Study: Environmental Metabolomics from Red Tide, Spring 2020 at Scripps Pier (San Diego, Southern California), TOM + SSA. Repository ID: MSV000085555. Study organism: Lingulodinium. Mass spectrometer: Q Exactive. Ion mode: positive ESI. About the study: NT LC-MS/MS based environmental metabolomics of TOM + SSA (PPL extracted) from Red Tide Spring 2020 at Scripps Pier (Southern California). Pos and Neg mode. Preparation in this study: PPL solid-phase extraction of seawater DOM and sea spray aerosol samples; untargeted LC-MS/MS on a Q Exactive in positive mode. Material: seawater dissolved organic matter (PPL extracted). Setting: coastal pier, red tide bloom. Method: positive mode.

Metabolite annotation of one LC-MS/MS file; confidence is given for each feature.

MsmsSpectrum(spectrumId="F1", parentMz=315.1587, chargeState="1+", retentionTimeS=599, peak_mz=[109.0651,149.0597,159.0805,173.0961,199.1117,215.1066,241.1221,265.1221,283.1328,315.1582], height=[35.2,30.5,23.6,29.5,20.3,60.4,18.8,19.6,100.0,35.6], ion=["C7H9O+","C9H9O2+","C11H11O+","C12H13O+","C14H15O+","C14H15O2+","C16H17O2+ loss of C3H6O2","C18H17O2+ loss of CH6O2","C18H19O3+ loss of CH4O","C19H23O4+ (precursor)"])
Result: Ion formula C19H23O4+; adduct and structure open. (p = 0.99)

MsmsSpectrum(spectrumId="F2", parentMz=179.1429, chargeState="1+", retentionTimeS=599, peak_mz=[107.0859,109.0287,109.0651,119.0858,121.1014,123.0806,123.1170,137.0962,161.1324,179.1430], height=[7.0,4.3,5.4,6.5,15.7,14.4,7.3,5.7,5.3,100.0], ion=["C8H11+ loss of C4H8O","","C7H9O+ loss of C5H10","C9H11+ loss of C3H8O","C9H13+ loss of C3H6O","C8H11O+ loss of C4H8","C9H15+ loss of C3H4O","C9H13O+ loss of C3H6","C12H17+ loss of H2O","C12H19O+ (precursor)"])
Result: Likely formula C12H18O ([M+H]+, ion C12H19O+). (p = 0.78)

MsmsSpectrum(spectrumId="F3", parentMz=349.2734, chargeState="1+", retentionTimeS=605, peak_mz=[81.0705,95.0860,107.0859,109.1015,119.0858,133.1013,147.1168,163.1117,303.2680,331.2629], height=[13.5,13.2,13.5,12.7,14.0,16.0,16.3,16.8,25.3,100.0], ion=["C6H9+","C7H11+","C8H11+","C8H13+","C9H11+","C10H13+","C11H15+","C11H15O+","C21H35O+ loss of CH2O2","C22H35O2+ loss of H2O"])
Result: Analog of 8-[3-oxo-2-[(E)-pent-2-enyl]cyclopenten-1-yl]octanoic acid (CCC=CCC1=C(CCCCCCCC(=O)O)CCC1=O); mass difference +56.0626, +C4H8. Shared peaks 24, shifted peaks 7. Formula C22H36O3, [M+H]+. Treat the relationship as a lead only.

MsmsSpectrum(spectrumId="F4", parentMz=317.1746, chargeState="1+", retentionTimeS=605, peak_mz=[91.0548,93.0704,105.0703,117.0701,119.0858,131.0856,149.0962,225.1275,285.1487,317.1738], height=[24.9,23.4,25.9,23.3,25.1,27.8,28.1,22.6,100.0,38.3], ion=["C7H7+","C7H9+","C8H9+","C9H9+","C9H11+","C10H11+","C10H13O+","C16H17O+ loss of C3H8O3","C18H21O3+ loss of CH4O","C19H25O4+ (precursor)"])
Result: Ion formula C19H25O4+; adduct and structure open. (p = 0.99)

MsmsSpectrum(spectrumId="F5", parentMz=410.2535, chargeState="1+", retentionTimeS=606, peak_mz=[115.0757,143.0704,163.1118,269.1535,283.1692,301.1797,311.1642,329.1747,333.2060,361.2010], height=[34.5,80.8,46.9,32.7,35.4,48.0,56.7,71.8,100.0,77.1], ion=["C6H11O2+","C7H11O3+","C11H15O+","","C19H23O2+","C19H25O3+","C20H23O3+ loss of C2H13NO3","C20H25O4+ loss of C2H11NO2","C20H29O4+ loss of C2H7NO2","C21H29O5+ loss of CH7NO"])
Result: Likely formula C22H32O6 ([M+NH4]+, ion C22H36NO6+). (p = 0.98)

MsmsSpectrum(spectrumId="F6", parentMz=424.3055, chargeState="1+", retentionTimeS=609, peak_mz=[91.0547,93.0703,117.0701,119.0857,129.0700,131.0856,143.0855,145.1012,147.0804,169.1011], height=[87.6,67.2,91.3,85.5,68.9,93.8,71.5,73.2,72.2,100.0], ion=["C7H7+","C7H9+","C9H9+","C9H11+","C10H9+","C10H11+","C11H11+","C11H13+","C10H11O+","C13H13+"])
Result: Likely formula C24H38O5 ([M+NH4]+, ion C24H42NO5+). (p = 0.95)

MsmsSpectrum(spectrumId="F7", parentMz=299.1640, chargeState="1+", retentionTimeS=610, peak_mz=[79.0548,91.0547,93.0704,105.0703,117.0702,131.0856,143.0856,239.1430,267.1380,299.1646], height=[79.4,90.8,78.7,83.1,82.5,92.3,82.7,78.6,100.0,83.6], ion=["C6H7+","C7H7+","C7H9+","C8H9+","C9H9+","C10H11+","C11H11+","C17H19O+ loss of C2H4O2","C18H19O2+ loss of CH4O","C19H23O3+ (precursor)"])
Result: Ion formula C19H23O3+; adduct and structure open. (p = 1.00)

MsmsSpectrum(spectrumId="F8", parentMz=357.2422, chargeState="1+", retentionTimeS=611, peak_mz=[79.0549,81.0705,91.0548,93.0704,105.0703,117.0702,119.0858,129.0700,131.0856,169.1012], height=[73.0,88.8,97.9,83.3,86.8,79.9,77.5,74.9,100.0,70.7], ion=["C6H7+","C6H9+","C7H7+","C7H9+","C8H9+","C9H9+","C9H11+","C10H9+","C10H11+","C13H13+"])
Result: Ion formula C23H33O3+; adduct and structure open. (p = 1.00)

MsmsSpectrum(spectrumId="F9", parentMz=490.3735, chargeState="1+", retentionTimeS=612, peak_mz=[86.0970,104.1074,132.1020,178.1074,490.3740], height=[4.3,100.0,23.3,7.1,84.5], ion=["C5H12N+","C5H14NO+","C6H14NO2+","C7H16NO4+","C26H52NO7+ (precursor)"])
Result: Ion formula C26H52NO7+; adduct and structure open. (p = 0.99)

MsmsSpectrum(spectrumId="F10", parentMz=317.2107, chargeState="1+", retentionTimeS=615, peak_mz=[79.0548,81.0705,91.0547,93.0704,97.0652,105.0703,109.0651,119.0858,131.0856,257.1535], height=[23.5,25.1,23.8,31.0,18.7,20.2,21.4,18.1,21.3,100.0], ion=["C6H7+","C6H9+","C7H7+","C7H9+","C6H9O+","C8H9+","C7H9O+","C9H11+","C10H11+","C17H21O2+ loss of C3H8O"])
Result: Likely formula C20H28O3 ([M+H]+, ion C20H29O3+). (p = 0.74)

MsmsSpectrum(spectrumId="F11", parentMz=279.1952, chargeState="1+", retentionTimeS=617, peak_mz=[81.0705,95.0860,145.1012,159.1168,191.1066,201.1637,205.1226,219.1742,247.1691,279.1951], height=[9.8,10.7,22.2,21.1,14.2,24.0,8.6,8.3,100.0,11.7], ion=["C6H9+","C7H11+","C11H13+","C12H15+","C12H15O2+ loss of C5H12O","C15H21+ loss of C2H6O3","C13H17O2+ loss of C4H10O","C15H23O+ loss of C2H4O2","C16H23O2+ loss of CH4O","C17H27O3+ (precursor)"])
Result: Ion formula C17H27O3+; adduct and structure open. (p = 1.00)

MsmsSpectrum(spectrumId="F12", parentMz=203.1065, chargeState="1+", retentionTimeS=618, peak_mz=[105.0703,121.0651,133.1013,147.0805,160.0884,161.0961,175.1118,185.1325,203.1067], height=[4.3,2.1,8.4,2.6,2.1,100.0,19.2,2.1,51.3], ion=["C8H9+ loss of C5H6O2","","C10H13+ loss of C3H2O2","","","C11H13O+ loss of C2H2O","C12H15O+ loss of CO","","C13H15O2+ (precursor)"])
Result: Ion formula C13H15O2+; adduct and structure open. (p = 1.00)

MsmsSpectrum(spectrumId="F13", parentMz=539.4305, chargeState="1+", retentionTimeS=620, peak_mz=[81.0705,93.0704,95.0860,107.0859,109.1015,121.1014,123.1170,135.1169,161.1325,163.1481], height=[100.0,61.4,98.2,76.8,72.7,73.1,58.4,53.9,42.5,53.0], ion=["C6H9+","C7H9+","C7H11+","C8H11+","C8H13+","C9H13+","C9H15+","C10H15+","C12H17+","C12H19+"])
Result: Ion C32H59O6+; neutral C32H58O6, RDBE 4; structure open.

MsmsSpectrum(spectrumId="F14", parentMz=327.1952, chargeState="1+", retentionTimeS=623, peak_mz=[79.0549,91.0547,93.0704,105.0702,117.0701,119.0857,129.0700,131.0856,133.1012,143.0856], height=[71.9,98.8,80.2,73.0,100.0,83.6,77.1,86.2,81.9,85.5], ion=["C6H7+","C7H7+","C7H9+","C8H9+","C9H9+","C9H11+","C10H9+","C10H11+","C10H13+","C11H11+"])
Result: Ion formula C21H27O3+; adduct and structure open. (p = 0.99)

MsmsSpectrum(spectrumId="F15", parentMz=305.2109, chargeState="1+", retentionTimeS=626, peak_mz=[81.0705,93.0704,95.0860,107.0859,109.0652,119.0858,137.0598,175.1119,273.1847,305.2105], height=[29.2,17.0,19.7,16.2,14.8,16.0,100.0,14.8,28.6,29.9], ion=["C6H9+","C7H9+","C7H11+","C8H11+","C7H9O+","C9H11+","C8H9O2+","C12H15O+","","C19H29O3+ (precursor)"])
Result: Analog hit: Norethandrolone | CCC1(O)CCC2C3CCC4=CC(=O)CCC4C3CCC21C | [M+H]+ | delta +1.9793 | +O -CH2. (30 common, 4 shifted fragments) Likely C19H28O3, observed as [M+H]+. The scaffold is a hypothesis.

MsmsSpectrum(spectrumId="F16", parentMz=405.2269, chargeState="1+", retentionTimeS=627, peak_mz=[79.0548,91.0548,93.0704,115.0757,143.0703,187.1118,223.0964,247.1327,313.1797,345.2061], height=[18.3,21.9,14.1,76.9,100.0,78.9,22.3,13.2,45.9,34.2], ion=["C6H7+","C7H7+","C7H9+","C6H11O2+","C7H11O3+","C13H15O+","C12H15O4+","C15H19O3+","C20H25O3+ loss of C3H8O3","C21H29O4+ loss of C2H4O2"])
Result: Ion formula C23H33O6+; adduct and structure open. (p = 1.00)

MsmsSpectrum(spectrumId="F17", parentMz=390.2273, chargeState="1+", retentionTimeS=627, peak_mz=[145.0648,173.0598,177.0910,253.1588,267.1741,295.1691,323.1640,327.1953,341.1746,355.1902], height=[18.2,18.2,18.3,28.1,14.8,97.5,97.4,18.7,42.8,100.0], ion=["C10H9O+","C11H9O2+","C11H13O2+","C18H21O+","C19H23O+","C20H23O2+ loss of C2H9NO3","C21H23O3+ loss of CH9NO2","C21H27O3+ loss of CH5NO2","C21H25O4+ loss of CH7NO","C22H27O4+ loss of H2O + NH3"])
Result: Ion formula C22H32NO5+; adduct and structure open. Class: Prenol lipids. (p = 1.00)

MsmsSpectrum(spectrumId="F18", parentMz=371.2215, chargeState="1+", retentionTimeS=629, peak_mz=[93.0704,95.0861,105.0703,109.0652,133.0650,147.0806,175.0755,215.1068,339.1958,371.2232], height=[17.0,18.9,16.7,100.0,31.3,33.8,19.8,20.2,19.1,37.2], ion=["C7H9+","C7H11+","C8H9+","C7H9O+","C9H9O+","C10H11O+","C11H11O2+","C14H15O2+","C22H27O3+ loss of CH4O","C23H31O4+ (precursor)"])
Result: Ion formula C23H31O4+; adduct and structure open. (p = 1.00)

MsmsSpectrum(spectrumId="F19", parentMz=369.2058, chargeState="1+", retentionTimeS=630, peak_mz=[107.0495,109.0651,155.0855,173.0961,199.0753,213.0909,215.1066,241.0857,337.1797,369.2050], height=[39.3,46.2,35.2,67.4,100.0,40.3,89.8,31.0,49.1,74.5], ion=["C7H7O+","C7H9O+","C12H11+","C12H13O+","C13H11O2+","C14H13O2+","C14H15O2+","C15H13O3+","C22H25O3+ loss of CH4O","C23H29O4+ (precursor)"])
Result: Ion formula C23H29O4+; adduct and structure open. (p = 0.93)

MsmsSpectrum(spectrumId="F20", parentMz=422.2534, chargeState="1+", retentionTimeS=631, peak_mz=[93.0704,115.0757,131.0856,143.0704,187.1118,215.1067,223.0963,247.1326,313.1798,345.2061], height=[9.5,58.5,8.4,100.0,59.7,10.7,17.0,15.6,46.2,70.5], ion=["C7H9+","C6H11O2+","C10H11+","C7H11O3+","C13H15O+","C14H15O2+","C12H15O4+","C15H19O3+","C20H25O3+","C21H29O4+ loss of C2H7NO2"])
Result: Likely formula C23H32O6 ([M+NH4]+, ion C23H36NO6+). (p = 0.96)

MsmsSpectrum(spectrumId="F21", parentMz=604.4053, chargeState="1+", retentionTimeS=635, peak_mz=[85.1018,87.0447,89.0603,103.0394,104.1075,121.0650,131.0705,247.2056,291.2318,604.4072], height=[7.3,25.6,7.7,52.3,12.9,8.4,9.5,8.2,11.4,100.0], ion=["C6H13+","C4H7O2+","C4H9O2+","C4H7O3+","","C8H9O+","C6H11O3+","C17H27O+","C19H31O2+","C31H58NO10+ (precursor)"])
Result: Ion formula C31H58NO10+; adduct and structure open. Class: Phenol ethers. (p = 1.00)

MsmsSpectrum(spectrumId="F22", parentMz=329.2109, chargeState="1+", retentionTimeS=636, peak_mz=[93.0704,105.0702,131.0856,157.1012,159.1168,201.1273,213.1273,279.1741,297.1848,329.2104], height=[16.8,21.7,20.1,20.0,18.8,22.5,21.9,16.8,100.0,51.4], ion=["C7H9+","C8H9+","C10H11+","C12H13+","C12H15+","C14H17O+","C15H17O+","C20H23O+ loss of CH6O2","C20H25O2+ loss of CH4O","C21H29O3+ (precursor)"])
Result: Ion formula C21H29O3+; adduct and structure open. (p = 1.00)

MsmsSpectrum(spectrumId="F23", parentMz=257.1899, chargeState="1+", retentionTimeS=637, peak_mz=[95.0860,131.0857,133.1013,135.1169,145.1012,161.1326,173.1326,215.1795,239.1793,257.1898], height=[22.5,47.7,31.1,34.6,34.6,26.4,85.3,31.0,28.7,100.0], ion=["C7H11+","C10H11+","C10H13+","C10H15+","C11H13+","C12H17+ loss of C6H8O","C13H17+ loss of C5H8O","C16H23+ loss of C2H2O","C18H23+ loss of H2O","C18H25O+ (precursor)"])
Result: Ion formula C18H25O+; adduct and structure open. (p = 1.00)

MsmsSpectrum(spectrumId="F24", parentMz=438.3214, chargeState="1+", retentionTimeS=638, peak_mz=[91.0548,93.0704,117.0702,119.0858,131.0857,143.0856,145.1013,147.0805,169.1012,227.2005], height=[91.7,76.3,95.4,89.8,89.4,73.6,84.1,92.0,100.0,91.0], ion=["C7H7+","C7H9+","C9H9+","C9H11+","C10H11+","C11H11+","C11H13+","C10H11O+","C13H13+","C14H27O2+"])
Result: Ion formula C25H44NO5+; adduct and structure open. (p = 0.99)

MsmsSpectrum(spectrumId="F25", parentMz=391.2032, chargeState="1+", retentionTimeS=640, peak_mz=[91.0547,93.0704,105.0702,119.0857,131.0856,133.1012,143.0855,161.0961,305.1898,323.2002], height=[43.3,43.2,60.2,100.0,61.8,66.9,37.6,80.0,45.8,44.6], ion=["C7H7+","C7H9+","C8H9+","C9H11+","C10H11+","C10H13+","C11H11+","C11H13O+","C22H25O+ loss of H7O3P",""])
Result: The ion is best explained as C22H32O4P+.

MsmsSpectrum(spectrumId="F26", parentMz=349.2736, chargeState="1+", retentionTimeS=646, peak_mz=[81.0705,95.0861,119.0858,121.1015,133.1013,147.1169,149.0963,163.1119,303.2682,331.2632], height=[7.5,8.0,7.9,8.3,8.3,12.0,7.3,15.1,18.5,100.0], ion=["C6H9+","C7H11+","C9H11+","C9H13+","C10H13+","C11H15+","C10H13O+","C11H15O+","C21H35O+ loss of CH2O2","C22H35O2+ loss of H2O"])
Result: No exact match. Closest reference: FA 18:2;O3 ([M+H-2H2O]+ 293.2111), shifted by +56.0626 (+C4H8). (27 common, 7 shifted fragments) Ion formula C22H37O3+. Likely change: C4H8 more (longer chain). Treat the relationship as a lead only.

MsmsSpectrum(spectrumId="F27", parentMz=600.4104, chargeState="1+", retentionTimeS=646, peak_mz=[81.0705,86.0970,89.0603,104.1074,105.0703,132.1021,133.0860,498.3790,556.2973,600.4115], height=[2.3,5.7,5.6,100.0,2.1,25.8,2.8,2.3,2.3,94.9], ion=["","C5H12N+","","C5H14NO+","","C6H14NO2+","","","","C32H58NO9+ (precursor)"])
Result: Ion formula C32H58NO9+; adduct and structure open. This ion alone may not settle the call. (p = 0.97)

MsmsSpectrum(spectrumId="F28", parentMz=355.2267, chargeState="1+", retentionTimeS=649, peak_mz=[91.0547,93.0703,105.0702,117.0701,129.0700,131.0856,133.1012,157.1012,323.2003,355.2273], height=[44.1,37.9,42.6,33.4,33.2,49.5,33.3,33.4,100.0,73.0], ion=["C7H7+","C7H9+","C8H9+","C9H9+","C10H9+","C10H11+","C10H13+","C12H13+","C22H27O2+ loss of CH4O","C23H31O3+ (precursor)"])
Result: Ion formula C23H31O3+; adduct and structure open. (p = 1.00)

MsmsSpectrum(spectrumId="F29", parentMz=618.4210, chargeState="1+", retentionTimeS=651, peak_mz=[85.1018,87.0446,104.1074,117.0549,121.0651,147.0804,161.0810,247.2056,291.2318,618.4257], height=[7.3,7.4,7.3,100.0,8.6,5.6,9.4,11.2,14.0,19.6], ion=["C6H13+","C4H7O2+","","C5H9O3+","C8H9O+","C10H11O+","C7H13O4+","C17H27O+","C19H31O2+","C32H60NO10+ (precursor)"])
Result: Ion formula C32H60NO10+; adduct and structure open. Class: Phenol ethers. (p = 0.99)

MsmsSpectrum(spectrumId="F30", parentMz=398.2901, chargeState="1+", retentionTimeS=657, peak_mz=[85.1018,105.0704,117.0549,121.0651,133.0649,135.0805,149.0962,165.0910,177.0910,255.1227], height=[11.2,2.8,100.0,6.6,6.5,3.4,12.4,3.2,12.2,38.5], ion=["C6H13+","","C5H9O3+","C8H9O+","C9H9O+","","C10H13O+","","C11H13O2+","C13H19O5+"])
Result: Ion formula C22H40NO5+; adduct and structure open. Class: Phenol ethers. (p = 1.00)
